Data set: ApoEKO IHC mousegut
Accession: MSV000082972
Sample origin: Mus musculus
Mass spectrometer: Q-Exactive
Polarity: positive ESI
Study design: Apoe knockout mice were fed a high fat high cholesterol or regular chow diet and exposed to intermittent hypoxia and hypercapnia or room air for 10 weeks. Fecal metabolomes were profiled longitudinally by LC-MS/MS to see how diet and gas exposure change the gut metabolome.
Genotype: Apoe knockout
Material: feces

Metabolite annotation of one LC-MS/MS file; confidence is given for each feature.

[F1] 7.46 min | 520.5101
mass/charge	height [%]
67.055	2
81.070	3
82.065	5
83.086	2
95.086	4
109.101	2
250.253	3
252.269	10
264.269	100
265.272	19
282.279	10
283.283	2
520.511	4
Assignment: ceramide; Cer 18:1;O2/16:0; C34H67NO3; [M+H-H2O]+.
Peaks: m/z 82.065 C5H8N+; m/z 252.269 C17H34N+; m/z 264.269 C18H34N+; m/z 282.279 C18H36NO+; m/z 520.511 C34H66NO2+ (precursor)

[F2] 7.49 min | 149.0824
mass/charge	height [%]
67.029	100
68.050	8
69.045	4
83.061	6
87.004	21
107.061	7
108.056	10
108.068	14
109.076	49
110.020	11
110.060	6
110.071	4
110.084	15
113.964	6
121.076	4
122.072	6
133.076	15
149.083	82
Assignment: Composition C7H9N4+; not identified further.
Chance of each structure for C7H8N4 [M+H]+: (2,6-dimethylpyrimidin-4-yl)cyanamide, Cc1cc(NC#N)nc(C)n1, p=0.07; 5,7-dimethyl-[1,2,4]triazolo[1,5-a]pyrimidine, Cc1cc(C)n2ncnc2n1, p=0.03; something else, p=0.90
Peaks: m/z 67.029 C3H3N2+ (C4H6N2 lost); m/z 68.050 C4H6N+ (C3H3N3 lost); m/z 69.045 C3H5N2+ (C4H4N2 lost); m/z 83.061 C4H7N2+ (C3H2N2 lost); m/z 107.061 C6H7N2+ (CH2N2 lost); m/z 108.056 C5H6N3+ (C2H3N lost); m/z 108.068 C6H8N2+•; m/z 109.076 C6H9N2+ (CN2 lost); m/z 110.071 C5H8N3+ (C2HN lost); m/z 122.072 C6H8N3+ (HCN lost); m/z 149.083 C7H9N4+ (precursor)

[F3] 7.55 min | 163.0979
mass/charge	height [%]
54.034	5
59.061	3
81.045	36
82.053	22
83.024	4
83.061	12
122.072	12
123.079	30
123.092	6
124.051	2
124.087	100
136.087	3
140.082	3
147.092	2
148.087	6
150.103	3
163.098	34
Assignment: Composition C8H11N4+; not identified further.
Peaks: m/z 54.034 C3H4N+; m/z 81.045 C4H5N2+ (C4H6N2 lost); m/z 83.061 C4H7N2+ (C4H4N2 lost); m/z 122.072 C6H8N3+ (C2H3N lost); m/z 123.079 C6H9N3+•; m/z 123.092 C7H11N2+ (CN2 lost); m/z 124.087 C6H10N3+ (C2HN lost); m/z 163.098 C8H11N4+ (precursor)

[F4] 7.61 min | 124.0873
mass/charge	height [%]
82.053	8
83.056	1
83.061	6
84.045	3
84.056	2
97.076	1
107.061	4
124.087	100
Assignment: Composition C6H10N3+; not identified further.
Peaks: m/z 83.061 C4H7N2+ (C2H3N lost); m/z 84.056 C3H6N3+ (C3H4 lost); m/z 97.076 C5H9N2+ (HCN lost); m/z 107.061 C6H7N2+ (NH3 lost); m/z 124.087 C6H10N3+ (precursor)

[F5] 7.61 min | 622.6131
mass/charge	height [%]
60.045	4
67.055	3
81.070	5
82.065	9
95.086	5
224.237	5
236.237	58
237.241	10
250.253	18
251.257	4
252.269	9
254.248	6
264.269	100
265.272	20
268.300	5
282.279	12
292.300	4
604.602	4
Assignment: Cer 40:1;O2, C40H79NO3, [M+H]+; ceramide by its class-specific fragments.
Peaks: m/z 60.045 C2H6NO+; m/z 81.070 C6H9+; m/z 82.065 C5H8N+; m/z 95.086 C7H11+; m/z 224.237 C15H30N+; m/z 236.237 C16H30N+; m/z 250.253 C17H32N+; m/z 252.269 C17H34N+; m/z 254.248 C16H32NO+; m/z 264.269 C18H34N+; m/z 268.300 C18H38N+; m/z 282.279 C18H36NO+

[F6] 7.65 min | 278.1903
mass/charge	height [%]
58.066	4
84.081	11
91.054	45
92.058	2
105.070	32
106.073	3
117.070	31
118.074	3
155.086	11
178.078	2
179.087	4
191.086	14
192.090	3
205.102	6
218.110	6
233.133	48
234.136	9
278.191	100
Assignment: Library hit: Amitriptyline; C20H23N; [M+H]+; CN(C)CCC=C1c2ccccc2CCc2ccccc21.
Peaks: m/z 58.066 C3H8N+ dimethyliminium; m/z 84.081 C5H10N+; m/z 91.054 C7H7+ benzyl/tropylium; m/z 105.070 C8H9+; m/z 117.070 C9H9+; m/z 155.086 C12H11+; m/z 179.087 C14H11+ (C6H13N lost); m/z 191.086 C15H11+ (C5H13N lost); m/z 205.102 C16H13+ (piece *C=C1c2ccccc2CCc2ccccc21); m/z 218.110 C17H14+•; m/z 233.133 C18H17+ (C2H7N lost); m/z 278.191 C20H24N+ (precursor)

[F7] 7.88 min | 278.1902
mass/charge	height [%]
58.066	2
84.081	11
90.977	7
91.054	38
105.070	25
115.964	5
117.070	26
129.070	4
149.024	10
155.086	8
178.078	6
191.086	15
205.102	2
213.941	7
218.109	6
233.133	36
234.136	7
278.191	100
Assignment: Composition C20H24N+; not identified further. Likely class: Dibenzocycloheptenes.
Peaks: m/z 58.066 C3H8N+; m/z 84.081 C5H10N+; m/z 91.054 C7H7+; m/z 105.070 C8H9+; m/z 117.070 C9H9+; m/z 129.070 C10H9+; m/z 155.086 C12H11+; m/z 178.078 C14H10+•; m/z 191.086 C15H11+ (C5H13N lost); m/z 205.102 C16H13+ (C4H11N lost); m/z 218.109 C17H14+•; m/z 233.133 C18H17+ (C2H7N lost); m/z 278.191 C20H24N+ (precursor)

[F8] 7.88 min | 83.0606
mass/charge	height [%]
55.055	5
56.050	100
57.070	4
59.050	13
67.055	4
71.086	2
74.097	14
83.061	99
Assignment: Ion C4H7N2+, likely [M+H]+ of C4H6N2; structure open.
Chance of each structure for C4H6N2 [M+H]+: Fomepizole, Cc1cn[nH]c1, p=0.29; 4-methylimidazole, Cc1cnc[nH]1, p=0.06; something else, p=0.65
Peaks: m/z 56.050 C3H6N+ (HCN lost); m/z 83.061 C4H7N2+ (precursor)
